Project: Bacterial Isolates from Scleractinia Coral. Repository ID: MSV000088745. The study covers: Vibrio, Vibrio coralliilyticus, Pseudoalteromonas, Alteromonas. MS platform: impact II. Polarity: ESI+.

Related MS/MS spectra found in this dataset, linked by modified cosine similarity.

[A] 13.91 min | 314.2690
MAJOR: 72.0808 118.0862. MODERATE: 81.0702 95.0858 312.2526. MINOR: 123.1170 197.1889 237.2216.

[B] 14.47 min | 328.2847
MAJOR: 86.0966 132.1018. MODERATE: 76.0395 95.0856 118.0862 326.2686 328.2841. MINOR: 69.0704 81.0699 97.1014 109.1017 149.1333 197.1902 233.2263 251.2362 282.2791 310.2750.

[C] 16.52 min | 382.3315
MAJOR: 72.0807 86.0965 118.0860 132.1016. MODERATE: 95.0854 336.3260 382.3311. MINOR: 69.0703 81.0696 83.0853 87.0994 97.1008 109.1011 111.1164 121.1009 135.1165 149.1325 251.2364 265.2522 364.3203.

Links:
B - A: 14.0157 (+CH2)
C - B: 54.0468 (+C4H6)

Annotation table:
B: Level 3: C19H37NO3 | [M+H]+ | CCCCCCCCCCCCC(=O)NC(CC(C)C)C(=O)O or isomer Branching and double-bond position are not determined by this spectrum.
A: Assigned ions: 237.2216 C16H29O+, 197.1889 C13H25O+, 118.0862 C5H12NO2+, 95.0858 C7H11+, 81.0702 C6H9+, 72.0808 C4H10N+. Ion C18H36NO3+, likely [M+H]+ of C18H35NO3; structure open.
C: The ion is C23H44NO3+. Class: Carboxylic acids and derivatives.
